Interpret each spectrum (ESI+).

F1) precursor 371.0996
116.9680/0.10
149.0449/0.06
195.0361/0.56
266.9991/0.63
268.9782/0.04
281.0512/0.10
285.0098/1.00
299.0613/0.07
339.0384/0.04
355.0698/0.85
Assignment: Not annotated. Observed at 1307 s.

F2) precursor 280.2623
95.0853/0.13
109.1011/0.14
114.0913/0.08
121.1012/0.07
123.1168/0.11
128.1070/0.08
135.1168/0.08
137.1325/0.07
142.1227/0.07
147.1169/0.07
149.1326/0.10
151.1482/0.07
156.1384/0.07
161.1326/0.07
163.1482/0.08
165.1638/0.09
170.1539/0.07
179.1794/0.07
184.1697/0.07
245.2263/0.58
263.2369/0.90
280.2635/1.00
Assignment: Ion formula C18H34NO+; adduct and structure open. Estimated probability 1.00. Observed at 1313 s.
Peak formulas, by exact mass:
- 95.0853 C7H11+
- 109.1011 C8H13+
- 114.0913 C6H12NO+
- 121.1012 C9H13+
- 123.1168 C9H15+
- 128.1070 C7H14NO+
- 135.1168 C10H15+
- 137.1325 C10H17+
- 142.1227 C8H16NO+
- 147.1169 C11H15+
- 149.1326 C11H17+
- 151.1482 C11H19+
- 156.1384 C9H18NO+
- 163.1482 C12H19+
- 165.1638 C12H21+
- 170.1539 C10H20NO+
- 179.1794 C13H23+
- 184.1697 C11H22NO+ (loss of C7H12)
- 245.2263 C18H29+ (loss of H2O + NH3)
- 263.2369 C18H31O+ (loss of NH3)
- 280.2635 C18H34NO+ precursor

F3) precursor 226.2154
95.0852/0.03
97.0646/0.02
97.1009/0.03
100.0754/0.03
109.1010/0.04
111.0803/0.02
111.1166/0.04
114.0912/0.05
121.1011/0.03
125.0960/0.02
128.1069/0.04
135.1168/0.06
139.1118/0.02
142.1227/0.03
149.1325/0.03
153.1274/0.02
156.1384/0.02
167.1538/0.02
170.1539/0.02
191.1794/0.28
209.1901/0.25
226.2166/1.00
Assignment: Ion formula C14H28NO+; adduct and structure open. Class: Fatty Acyls. Estimated probability 0.92. Observed at 1343 s.
Peak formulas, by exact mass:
- 95.0852 C7H11+
- 97.0646 C6H9O+
- 97.1009 C7H13+
- 100.0754 C5H10NO+
- 109.1010 C8H13+
- 111.0803 C7H11O+
- 111.1166 C8H15+
- 114.0912 C6H12NO+
- 121.1011 C9H13+
- 125.0960 C8H13O+
- 128.1069 C7H14NO+ (loss of C7H14)
- 139.1118 C9H15O+ (loss of C5H13N)
- 142.1227 C8H16NO+ (loss of C6H12)
- 149.1325 C11H17+ (loss of C3H11NO)
- 153.1274 C10H17O+ (loss of C4H11N)
- 156.1384 C9H18NO+ (loss of C5H10)
- 170.1539 C10H20NO+ (loss of C4H8)
- 191.1794 C14H23+ (loss of H2O + NH3)
- 209.1901 C14H25O+ (loss of NH3)
- 226.2166 C14H28NO+ precursor

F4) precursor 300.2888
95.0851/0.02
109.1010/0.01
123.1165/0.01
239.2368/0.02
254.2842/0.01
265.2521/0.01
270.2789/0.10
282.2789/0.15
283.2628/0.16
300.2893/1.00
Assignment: Ion C18H38NO2+, likely [M+H]+ of C18H37NO2; structure open. Class: Organonitrogen compounds. Estimated probability 0.99. Observed at 1351 s.
Peak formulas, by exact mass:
- 95.0851 C7H11+
- 109.1010 C8H13+
- 123.1165 C9H15+
- 239.2368 C16H31O+ (loss of C2H7NO)
- 254.2842 C17H36N+ (loss of CH2O2)
- 265.2521 C18H33O+ (loss of H2O + NH3)
- 270.2789 C17H36NO+ (loss of CH2O)
- 282.2789 C18H36NO+ (loss of H2O)
- 283.2628 C18H35O2+ (loss of NH3)
- 300.2893 C18H38NO2+ precursor
Structure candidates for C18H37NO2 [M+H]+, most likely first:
- Palmitoylethanolamide, CCCCCCCCCCCCCCCC(=O)NCCO 0.30
- something else 0.70

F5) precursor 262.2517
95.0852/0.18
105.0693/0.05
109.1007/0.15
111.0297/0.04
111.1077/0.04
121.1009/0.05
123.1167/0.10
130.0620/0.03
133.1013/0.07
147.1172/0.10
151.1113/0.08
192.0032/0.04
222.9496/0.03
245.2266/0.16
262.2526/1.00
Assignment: Ion formula C18H32N+; adduct and structure open. Estimated probability 0.99. Observed at 1354 s.
Peak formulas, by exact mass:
- 95.0852 C7H11+
- 105.0693 C8H9+
- 109.1007 C8H13+
- 121.1009 C9H13+
- 123.1167 C9H15+
- 133.1013 C10H13+
- 147.1172 C11H15+
- 245.2266 C18H29+ (loss of NH3)
- 262.2526 C18H32N+ precursor

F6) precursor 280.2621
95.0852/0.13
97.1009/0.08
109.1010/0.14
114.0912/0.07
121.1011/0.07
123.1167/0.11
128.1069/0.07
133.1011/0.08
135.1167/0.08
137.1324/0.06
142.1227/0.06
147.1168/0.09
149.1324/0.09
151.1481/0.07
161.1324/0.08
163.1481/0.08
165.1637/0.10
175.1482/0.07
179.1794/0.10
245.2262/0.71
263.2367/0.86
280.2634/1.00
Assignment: Ion formula C18H34NO+; adduct and structure open. Class: Fatty Acyls. Estimated probability 1.00. Observed at 1374 s.
Peak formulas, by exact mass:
- 95.0852 C7H11+
- 97.1009 C7H13+
- 109.1010 C8H13+
- 114.0912 C6H12NO+
- 121.1011 C9H13+
- 123.1167 C9H15+
- 128.1069 C7H14NO+
- 133.1011 C10H13+
- 135.1167 C10H15+
- 137.1324 C10H17+
- 142.1227 C8H16NO+
- 147.1168 C11H15+
- 149.1324 C11H17+
- 151.1481 C11H19+
- 163.1481 C12H19+
- 165.1637 C12H21+
- 179.1794 C13H23+
- 245.2262 C18H29+ (loss of H2O + NH3)
- 263.2367 C18H31O+ (loss of NH3)
- 280.2634 C18H34NO+ precursor

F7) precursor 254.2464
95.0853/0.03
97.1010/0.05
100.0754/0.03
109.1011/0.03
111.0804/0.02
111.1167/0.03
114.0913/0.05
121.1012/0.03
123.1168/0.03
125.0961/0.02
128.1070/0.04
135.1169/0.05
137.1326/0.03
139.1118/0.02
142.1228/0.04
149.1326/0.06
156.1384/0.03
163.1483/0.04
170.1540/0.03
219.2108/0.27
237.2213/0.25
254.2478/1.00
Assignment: Ion C16H32NO+, likely [M+H]+ of C16H31NO; structure open. Class: Fatty Acyls. Estimated probability 0.91. Observed at 1379 s.
Peak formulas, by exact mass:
- 95.0853 C7H11+
- 97.1010 C7H13+
- 100.0754 C5H10NO+
- 109.1011 C8H13+
- 111.0804 C7H11O+
- 111.1167 C8H15+
- 114.0913 C6H12NO+
- 121.1012 C9H13+
- 123.1168 C9H15+
- 125.0961 C8H13O+
- 128.1070 C7H14NO+
- 135.1169 C10H15+
- 137.1326 C10H17+
- 139.1118 C9H15O+
- 142.1228 C8H16NO+
- 156.1384 C9H18NO+ (loss of C7H14)
- 170.1540 C10H20NO+ (loss of C6H12)
- 219.2108 C16H27+ (loss of H2O + NH3)
- 237.2213 C16H29O+ (loss of NH3)
- 254.2478 C16H32NO+ precursor

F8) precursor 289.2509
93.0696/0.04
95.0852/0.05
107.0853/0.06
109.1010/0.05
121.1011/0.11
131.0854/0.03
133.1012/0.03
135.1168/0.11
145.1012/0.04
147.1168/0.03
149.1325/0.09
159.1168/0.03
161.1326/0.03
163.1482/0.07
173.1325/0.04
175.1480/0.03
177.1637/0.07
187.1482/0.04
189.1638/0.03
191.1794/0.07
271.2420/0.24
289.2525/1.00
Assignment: Ion C20H33O+, likely [M+H]+ of C20H32O; structure open. Estimated probability 0.79. Observed at 1393 s.
Peak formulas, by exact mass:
- 93.0696 C7H9+
- 95.0852 C7H11+
- 107.0853 C8H11+
- 109.1010 C8H13+
- 121.1011 C9H13+
- 131.0854 C10H11+
- 133.1012 C10H13+
- 135.1168 C10H15+
- 145.1012 C11H13+
- 147.1168 C11H15+
- 149.1325 C11H17+
- 159.1168 C12H15+
- 161.1326 C12H17+
- 163.1482 C12H19+
- 173.1325 C13H17+
- 175.1480 C13H19+
- 177.1637 C13H21+
- 187.1482 C14H19+
- 189.1638 C14H21+
- 191.1794 C14H23+ (loss of C6H10O)
- 271.2420 C20H31+ (loss of H2O)
- 289.2525 C20H33O+ precursor

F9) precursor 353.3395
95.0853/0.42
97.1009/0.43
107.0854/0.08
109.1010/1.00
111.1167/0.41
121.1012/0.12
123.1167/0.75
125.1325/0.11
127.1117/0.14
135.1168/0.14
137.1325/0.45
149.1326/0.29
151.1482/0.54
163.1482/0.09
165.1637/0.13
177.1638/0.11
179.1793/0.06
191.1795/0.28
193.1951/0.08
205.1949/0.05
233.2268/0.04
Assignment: Ion C23H45O2+, likely [M+H]+ of C23H44O2; structure open. Estimated probability 0.93. Observed at 1427 s.
Peak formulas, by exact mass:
- 95.0853 C7H11+
- 97.1009 C7H13+
- 107.0854 C8H11+
- 109.1010 C8H13+
- 111.1167 C8H15+
- 121.1012 C9H13+
- 123.1167 C9H15+
- 125.1325 C9H17+
- 127.1117 C8H15O+
- 135.1168 C10H15+
- 137.1325 C10H17+
- 149.1326 C11H17+
- 151.1482 C11H19+
- 163.1482 C12H19+
- 165.1637 C12H21+
- 177.1638 C13H21+
- 179.1793 C13H23+
- 191.1795 C14H23+
- 193.1951 C14H25+

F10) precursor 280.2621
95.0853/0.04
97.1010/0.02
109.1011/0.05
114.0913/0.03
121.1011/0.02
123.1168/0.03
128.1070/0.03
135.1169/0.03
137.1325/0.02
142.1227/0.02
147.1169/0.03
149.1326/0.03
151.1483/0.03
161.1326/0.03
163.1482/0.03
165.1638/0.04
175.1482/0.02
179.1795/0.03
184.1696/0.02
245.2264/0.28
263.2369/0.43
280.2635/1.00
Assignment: Ion formula C18H34NO+; adduct and structure open. Class: Fatty Acyls. Estimated probability 1.00. Observed at 1440 s.
Peak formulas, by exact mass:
- 95.0853 C7H11+
- 97.1010 C7H13+
- 109.1011 C8H13+
- 114.0913 C6H12NO+
- 121.1011 C9H13+
- 123.1168 C9H15+
- 128.1070 C7H14NO+
- 135.1169 C10H15+
- 137.1325 C10H17+
- 142.1227 C8H16NO+
- 147.1169 C11H15+
- 149.1326 C11H17+
- 151.1483 C11H19+
- 163.1482 C12H19+
- 165.1638 C12H21+
- 179.1795 C13H23+
- 184.1696 C11H22NO+ (loss of C7H12)
- 245.2264 C18H29+ (loss of H2O + NH3)
- 263.2369 C18H31O+ (loss of NH3)
- 280.2635 C18H34NO+ precursor

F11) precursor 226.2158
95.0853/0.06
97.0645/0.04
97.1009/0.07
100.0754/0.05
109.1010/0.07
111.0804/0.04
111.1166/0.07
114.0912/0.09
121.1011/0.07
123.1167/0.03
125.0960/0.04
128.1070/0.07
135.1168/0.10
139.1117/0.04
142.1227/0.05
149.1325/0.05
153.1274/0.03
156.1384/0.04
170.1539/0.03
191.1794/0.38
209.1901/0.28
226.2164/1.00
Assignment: Ion formula C14H28NO+; adduct and structure open. Class: Fatty Acyls. Estimated probability 0.92. Observed at 1462 s.
Peak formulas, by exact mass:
- 95.0853 C7H11+
- 97.0645 C6H9O+
- 97.1009 C7H13+
- 100.0754 C5H10NO+
- 109.1010 C8H13+
- 111.0804 C7H11O+
- 111.1166 C8H15+
- 114.0912 C6H12NO+
- 121.1011 C9H13+
- 123.1167 C9H15+
- 125.0960 C8H13O+
- 128.1070 C7H14NO+ (loss of C7H14)
- 139.1117 C9H15O+ (loss of C5H13N)
- 142.1227 C8H16NO+ (loss of C6H12)
- 149.1325 C11H17+ (loss of C3H11NO)
- 153.1274 C10H17O+ (loss of C4H11N)
- 156.1384 C9H18NO+ (loss of C5H10)
- 170.1539 C10H20NO+ (loss of C4H8)
- 191.1794 C14H23+ (loss of H2O + NH3)
- 209.1901 C14H25O+ (loss of NH3)
- 226.2164 C14H28NO+ precursor

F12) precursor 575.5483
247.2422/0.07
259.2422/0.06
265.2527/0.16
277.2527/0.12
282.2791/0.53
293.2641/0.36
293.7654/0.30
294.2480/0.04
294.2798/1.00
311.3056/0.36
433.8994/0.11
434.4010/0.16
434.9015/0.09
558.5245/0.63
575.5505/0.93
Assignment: Ion C37H71N2O2+, likely [M+H]+ of C37H70N2O2; structure open. Estimated probability 0.93. Observed at 1463 s.
Peak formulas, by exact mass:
- 247.2422 C18H31+
- 259.2422 C19H31+
- 265.2527 C18H33O+
- 277.2527 C19H33O+
- 282.2791 C18H36NO+
- 294.2798 C19H36NO+
- 311.3056 C19H39N2O+
- 434.4010 C28H52NO2+
- 558.5245 C37H68NO2+ (loss of NH3)
- 575.5505 C37H71N2O2+ precursor
Structure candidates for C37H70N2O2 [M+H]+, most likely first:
- CCCCCCCCC=CCCCCCCCC(=O)NCC(CCCCCCC=CCCCCCCCC)C(N)=O (in silico) 0.09
- N-[[[(E)-octadec-9-enoyl]amino]methyl]octadec-9-enamide, CCCCCCCCC=CCCCCCCCC(=O)NCNC(=O)CCCCCCCC=CCCCCCCCC 0.09
- 19-[[(Z)-octadec-9-enoyl]amino]nonadec-9-enamide, CCCCCCCCC=CCCCCCCCC(=O)NCCCCCCCCCC=CCCCCCCCC(N)=O 0.08
- something else 0.74

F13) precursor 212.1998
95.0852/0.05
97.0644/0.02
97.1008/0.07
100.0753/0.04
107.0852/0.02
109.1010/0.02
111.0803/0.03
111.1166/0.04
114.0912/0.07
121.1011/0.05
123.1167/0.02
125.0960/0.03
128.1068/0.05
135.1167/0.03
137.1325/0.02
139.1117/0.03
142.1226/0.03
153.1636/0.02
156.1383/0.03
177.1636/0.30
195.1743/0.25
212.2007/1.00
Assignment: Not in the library, but it fragments like delta-Tridecalactone (CCCCCCCCC1CCCC(=O)O1) offset by -0.9840 = +HN -O. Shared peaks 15, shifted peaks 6. That gives C13H25NO ([M+H]+). Reads as O replaced by NH (such as acid to amide). The link is tentative. Observed at 1466 s.
Peak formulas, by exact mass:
- 95.0852 C7H11+
- 97.1008 C7H13+
- 100.0753 C5H10NO+
- 107.0852 C8H11+
- 109.1010 C8H13+
- 111.1166 C8H15+
- 114.0912 C6H12NO+ (loss of C7H14)
- 123.1167 C9H15+ (loss of C4H11NO)
- 125.0960 C8H13O+ (loss of C5H13N)
- 128.1068 C7H14NO+ (loss of C6H12)
- 135.1167 C10H15+ (loss of C3H11NO)
- 137.1325 C10H17+ (loss of C3H9NO)
- 139.1117 C9H15O+ (loss of C4H11N)
- 142.1226 C8H16NO+ (loss of C5H10)
- 156.1383 C9H18NO+ (loss of C4H8)
- 177.1636 C13H21+ (loss of H2O + NH3)
- 195.1743 C13H23O+ (loss of NH3)
- 212.2007 C13H26NO+ precursor

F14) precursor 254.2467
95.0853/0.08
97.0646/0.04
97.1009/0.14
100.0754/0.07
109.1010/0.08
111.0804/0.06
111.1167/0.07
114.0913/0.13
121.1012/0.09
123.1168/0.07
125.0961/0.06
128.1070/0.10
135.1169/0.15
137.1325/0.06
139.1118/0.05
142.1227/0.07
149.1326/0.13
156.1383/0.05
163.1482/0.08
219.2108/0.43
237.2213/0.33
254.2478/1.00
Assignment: Ion C16H32NO+, likely [M+H]+ of C16H31NO; structure open. Class: Fatty Acyls. Estimated probability 0.91. Observed at 1502 s.
Peak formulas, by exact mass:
- 95.0853 C7H11+
- 97.0646 C6H9O+
- 97.1009 C7H13+
- 100.0754 C5H10NO+
- 109.1010 C8H13+
- 111.0804 C7H11O+
- 111.1167 C8H15+
- 114.0913 C6H12NO+
- 121.1012 C9H13+
- 123.1168 C9H15+
- 125.0961 C8H13O+
- 128.1070 C7H14NO+
- 135.1169 C10H15+
- 137.1325 C10H17+
- 139.1118 C9H15O+
- 142.1227 C8H16NO+
- 156.1383 C9H18NO+ (loss of C7H14)
- 219.2108 C16H27+ (loss of H2O + NH3)
- 237.2213 C16H29O+ (loss of NH3)
- 254.2478 C16H32NO+ precursor

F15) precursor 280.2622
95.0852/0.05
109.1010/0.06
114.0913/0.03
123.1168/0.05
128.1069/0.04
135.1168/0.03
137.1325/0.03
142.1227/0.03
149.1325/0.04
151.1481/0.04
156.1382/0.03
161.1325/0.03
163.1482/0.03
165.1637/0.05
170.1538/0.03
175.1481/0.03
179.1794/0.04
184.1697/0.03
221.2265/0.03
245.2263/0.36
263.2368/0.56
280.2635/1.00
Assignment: Ion formula C18H34NO+; adduct and structure open. Class: Fatty Acyls. Estimated probability 1.00. Observed at 1503 s.
Peak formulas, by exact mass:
- 95.0852 C7H11+
- 109.1010 C8H13+
- 114.0913 C6H12NO+
- 123.1168 C9H15+
- 128.1069 C7H14NO+
- 135.1168 C10H15+
- 137.1325 C10H17+
- 142.1227 C8H16NO+
- 149.1325 C11H17+
- 151.1481 C11H19+
- 156.1382 C9H18NO+
- 163.1482 C12H19+
- 165.1637 C12H21+
- 170.1538 C10H20NO+
- 179.1794 C13H23+
- 184.1697 C11H22NO+ (loss of C7H12)
- 221.2265 C16H29+ (loss of C2H5NO)
- 245.2263 C18H29+ (loss of H2O + NH3)
- 263.2368 C18H31O+ (loss of NH3)
- 280.2635 C18H34NO+ precursor

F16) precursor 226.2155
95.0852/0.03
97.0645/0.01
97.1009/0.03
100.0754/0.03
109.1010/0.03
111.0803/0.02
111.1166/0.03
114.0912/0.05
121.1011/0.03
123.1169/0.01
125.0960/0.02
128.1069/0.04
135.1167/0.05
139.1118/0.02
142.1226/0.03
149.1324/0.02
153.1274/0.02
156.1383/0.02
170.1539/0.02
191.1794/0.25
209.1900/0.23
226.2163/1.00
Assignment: Ion formula C14H28NO+; adduct and structure open. Class: Fatty Acyls. Estimated probability 0.92. Observed at 1523 s.
Peak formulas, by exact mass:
- 95.0852 C7H11+
- 97.0645 C6H9O+
- 97.1009 C7H13+
- 100.0754 C5H10NO+
- 109.1010 C8H13+
- 111.0803 C7H11O+
- 111.1166 C8H15+
- 114.0912 C6H12NO+
- 121.1011 C9H13+
- 123.1169 C9H15+
- 125.0960 C8H13O+
- 128.1069 C7H14NO+ (loss of C7H14)
- 139.1118 C9H15O+ (loss of C5H13N)
- 142.1226 C8H16NO+ (loss of C6H12)
- 149.1324 C11H17+ (loss of C3H11NO)
- 153.1274 C10H17O+ (loss of C4H11N)
- 156.1383 C9H18NO+ (loss of C5H10)
- 170.1539 C10H20NO+ (loss of C4H8)
- 191.1794 C14H23+ (loss of H2O + NH3)
- 209.1900 C14H25O+ (loss of NH3)
- 226.2163 C14H28NO+ precursor

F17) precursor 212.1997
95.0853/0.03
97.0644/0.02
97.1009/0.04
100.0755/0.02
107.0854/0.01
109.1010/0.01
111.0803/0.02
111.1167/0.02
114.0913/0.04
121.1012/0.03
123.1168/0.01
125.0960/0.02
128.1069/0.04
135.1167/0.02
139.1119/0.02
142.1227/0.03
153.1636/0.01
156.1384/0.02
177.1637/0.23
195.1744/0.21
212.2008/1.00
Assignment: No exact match. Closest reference: delta-Tridecalactone, CCCCCCCCC1CCCC(=O)O1 ([M+H]+ 213.1849), shifted by -0.9840 (+HN -O). (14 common, 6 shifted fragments) Likely C13H25NO, observed as [M+H]+. Suggests O replaced by NH (such as acid to amide). The formula is firmer than the structure. Observed at 1527 s.
Peak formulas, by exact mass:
- 95.0853 C7H11+
- 97.1009 C7H13+
- 100.0755 C5H10NO+
- 107.0854 C8H11+
- 109.1010 C8H13+
- 111.1167 C8H15+
- 114.0913 C6H12NO+ (loss of C7H14)
- 123.1168 C9H15+ (loss of C4H11NO)
- 125.0960 C8H13O+ (loss of C5H13N)
- 128.1069 C7H14NO+ (loss of C6H12)
- 135.1167 C10H15+ (loss of C3H11NO)
- 139.1119 C9H15O+ (loss of C4H11N)
- 142.1227 C8H16NO+ (loss of C5H10)
- 156.1384 C9H18NO+ (loss of C4H8)
- 177.1637 C13H21+ (loss of H2O + NH3)
- 195.1744 C13H23O+ (loss of NH3)
- 212.2008 C13H26NO+ precursor

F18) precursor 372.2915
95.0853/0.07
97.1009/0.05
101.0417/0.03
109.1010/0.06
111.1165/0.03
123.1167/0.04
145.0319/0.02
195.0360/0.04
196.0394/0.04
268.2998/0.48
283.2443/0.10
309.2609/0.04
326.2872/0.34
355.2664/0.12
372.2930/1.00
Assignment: Ion C21H42NO2S+, likely [M+H]+ of C21H41NO2S; structure open. Class: Carboxylic acids and derivatives. Estimated probability 0.98. Observed at 1558 s.
Peak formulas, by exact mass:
- 95.0853 C7H11+
- 97.1009 C7H13+
- 101.0417 C5H9S+
- 109.1010 C8H13+
- 111.1165 C8H15+
- 123.1167 C9H15+
- 145.0319 C6H9O2S+
- 268.2998 C18H38N+
- 283.2443 C18H35S+ (loss of C3H7NO2)
- 309.2609 C20H37S+ (loss of CH5NO2)
- 326.2872 C20H40NS+ (loss of CH2O2)
- 355.2664 C21H39O2S+ (loss of NH3)
- 372.2930 C21H42NO2S+ precursor
Structure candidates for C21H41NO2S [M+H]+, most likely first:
- CCCCCCCCCCCCCCCCCC1NC(C(=O)O)CS1 (in silico) 0.22
- something else 0.78

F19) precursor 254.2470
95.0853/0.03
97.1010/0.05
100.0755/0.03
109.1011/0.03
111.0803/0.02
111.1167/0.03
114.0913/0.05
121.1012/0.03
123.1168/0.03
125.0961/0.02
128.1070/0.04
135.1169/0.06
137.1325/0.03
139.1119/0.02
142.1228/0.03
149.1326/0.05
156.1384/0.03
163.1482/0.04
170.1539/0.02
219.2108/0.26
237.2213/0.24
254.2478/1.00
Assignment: Ion C16H32NO+, likely [M+H]+ of C16H31NO; structure open. Class: Fatty Acyls. Estimated probability 0.91. Observed at 1563 s.
Peak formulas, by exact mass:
- 95.0853 C7H11+
- 97.1010 C7H13+
- 100.0755 C5H10NO+
- 109.1011 C8H13+
- 111.0803 C7H11O+
- 111.1167 C8H15+
- 114.0913 C6H12NO+
- 121.1012 C9H13+
- 123.1168 C9H15+
- 125.0961 C8H13O+
- 128.1070 C7H14NO+
- 135.1169 C10H15+
- 137.1325 C10H17+
- 139.1119 C9H15O+
- 142.1228 C8H16NO+
- 156.1384 C9H18NO+ (loss of C7H14)
- 170.1539 C10H20NO+ (loss of C6H12)
- 219.2108 C16H27+ (loss of H2O + NH3)
- 237.2213 C16H29O+ (loss of NH3)
- 254.2478 C16H32NO+ precursor

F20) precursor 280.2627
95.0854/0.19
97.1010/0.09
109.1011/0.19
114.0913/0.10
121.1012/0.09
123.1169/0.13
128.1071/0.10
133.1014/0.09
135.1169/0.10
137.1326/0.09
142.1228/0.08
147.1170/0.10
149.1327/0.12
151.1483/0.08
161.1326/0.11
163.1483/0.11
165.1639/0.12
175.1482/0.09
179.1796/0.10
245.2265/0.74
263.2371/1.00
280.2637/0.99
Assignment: Ion formula C18H34NO+; adduct and structure open. Estimated probability 1.00. Observed at 1564 s.
Peak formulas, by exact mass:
- 95.0854 C7H11+
- 97.1010 C7H13+
- 109.1011 C8H13+
- 114.0913 C6H12NO+
- 121.1012 C9H13+
- 123.1169 C9H15+
- 128.1071 C7H14NO+
- 133.1014 C10H13+
- 135.1169 C10H15+
- 137.1326 C10H17+
- 142.1228 C8H16NO+
- 147.1170 C11H15+
- 149.1327 C11H17+
- 151.1483 C11H19+
- 163.1483 C12H19+
- 165.1639 C12H21+
- 179.1796 C13H23+
- 245.2265 C18H29+ (loss of H2O + NH3)
- 263.2371 C18H31O+ (loss of NH3)
- 280.2637 C18H34NO+ precursor

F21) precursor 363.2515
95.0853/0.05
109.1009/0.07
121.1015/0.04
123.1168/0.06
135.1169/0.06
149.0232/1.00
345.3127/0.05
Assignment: Ion C22H35O4+, likely [M+H]+ of C22H34O4; structure open. Class: Benzene and substituted derivatives. Estimated probability 0.97. Observed at 1579 s.
Peak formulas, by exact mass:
- 95.0853 C7H11+
- 109.1009 C8H13+
- 121.1015 C9H13+
- 123.1168 C9H15+
- 135.1169 C10H15+
- 149.0232 C8H5O3+

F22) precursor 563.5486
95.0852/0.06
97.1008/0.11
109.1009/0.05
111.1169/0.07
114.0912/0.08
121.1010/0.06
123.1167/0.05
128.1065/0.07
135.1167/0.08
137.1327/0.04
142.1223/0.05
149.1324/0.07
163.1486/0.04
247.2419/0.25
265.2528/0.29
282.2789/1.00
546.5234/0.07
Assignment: Ion formula C36H71N2O2+; adduct and structure open. Class: Fatty Acyls. Estimated probability 1.00. Observed at 1583 s.
Peak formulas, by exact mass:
- 95.0852 C7H11+
- 97.1008 C7H13+
- 109.1009 C8H13+
- 111.1169 C8H15+
- 114.0912 C6H12NO+
- 121.1010 C9H13+
- 123.1167 C9H15+
- 128.1065 C7H14NO+
- 135.1167 C10H15+
- 137.1327 C10H17+
- 142.1223 C8H16NO+
- 149.1324 C11H17+
- 163.1486 C12H19+
- 247.2419 C18H31+
- 265.2528 C18H33O+
- 282.2789 C18H36NO+
- 546.5234 C36H68NO2+ (loss of NH3)

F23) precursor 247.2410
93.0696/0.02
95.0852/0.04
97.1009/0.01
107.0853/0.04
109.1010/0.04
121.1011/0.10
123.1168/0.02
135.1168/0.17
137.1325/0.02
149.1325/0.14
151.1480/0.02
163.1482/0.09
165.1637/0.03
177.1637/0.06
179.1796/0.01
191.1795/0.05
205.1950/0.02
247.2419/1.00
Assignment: Ion formula C18H31+; adduct and structure open. Estimated probability 1.00. Observed at 1585 s.
Peak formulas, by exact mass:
- 93.0696 C7H9+
- 95.0852 C7H11+
- 97.1009 C7H13+
- 107.0853 C8H11+
- 109.1010 C8H13+
- 121.1011 C9H13+
- 123.1168 C9H15+
- 135.1168 C10H15+
- 137.1325 C10H17+
- 149.1325 C11H17+ (loss of C7H14)
- 151.1480 C11H19+ (loss of C7H12)
- 163.1482 C12H19+ (loss of C6H12)
- 165.1637 C12H21+ (loss of C6H10)
- 177.1637 C13H21+ (loss of C5H10)
- 179.1796 C13H23+ (loss of C5H8)
- 191.1795 C14H23+ (loss of C4H8)
- 205.1950 C15H25+ (loss of C3H6)
- 247.2419 C18H31+ precursor

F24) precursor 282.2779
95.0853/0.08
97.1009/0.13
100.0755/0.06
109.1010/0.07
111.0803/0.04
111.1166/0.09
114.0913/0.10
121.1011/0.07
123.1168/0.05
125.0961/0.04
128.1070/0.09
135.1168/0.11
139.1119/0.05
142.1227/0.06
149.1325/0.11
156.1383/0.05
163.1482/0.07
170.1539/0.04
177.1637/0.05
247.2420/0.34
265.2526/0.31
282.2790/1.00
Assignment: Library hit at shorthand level: FA 18:1 amide | C18H35NO | [M+H]+. The chain is known only by its carbons and double bonds. Class: fatty acid amide. Observed at 1621 s.
Peak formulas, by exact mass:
- 95.0853 C7H11+
- 97.1009 C7H13+
- 100.0755 C5H10NO+
- 109.1010 C8H13+
- 111.0803 C7H11O+
- 111.1166 C8H15+
- 114.0913 C6H12NO+
- 121.1011 C9H13+
- 123.1168 C9H15+
- 125.0961 C8H13O+
- 128.1070 C7H14NO+
- 135.1168 C10H15+
- 139.1119 C9H15O+
- 142.1227 C8H16NO+
- 149.1325 C11H17+
- 156.1383 C9H18NO+
- 170.1539 C10H20NO+
- 247.2420 C18H31+ (loss of H2O + NH3)
- 265.2526 C18H33O+ (loss of NH3)
- 282.2790 C18H36NO+ precursor

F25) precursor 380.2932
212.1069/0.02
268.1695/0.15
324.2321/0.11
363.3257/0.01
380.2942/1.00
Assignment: Ion C26H38NO+, likely [M+H]+ of C26H37NO; structure open. Estimated probability 0.92. Observed at 1623 s.
Peak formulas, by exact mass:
- 212.1069 C14H14NO+
- 268.1695 C18H22NO+
- 324.2321 C22H30NO+ (loss of C4H8)
- 380.2942 C26H38NO+ precursor
Structure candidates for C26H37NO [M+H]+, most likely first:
- 2-phenyl-N-(2,4,6-tritert-butylphenyl)acetamide, CC(C)(C)c1cc(C(C)(C)C)c(NC(=O)Cc2ccccc2)c(C(C)(C)C)c1 0.22
- Cc1ccc(C(=O)Nc2c(C(C)(C)C)cc(C(C)(C)C)cc2C(C)(C)C)cc1 (in silico) 0.04
- something else 0.74

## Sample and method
Sample origin: Homo sapiens
Mass spectrometer: LTQ Orbitrap Velos
Method: lipidomics, positive mode
Treatment: MERS-CoV delta35 mutant infection
Time: 7 hours
Material: Calu-3 2B4 cells
Title: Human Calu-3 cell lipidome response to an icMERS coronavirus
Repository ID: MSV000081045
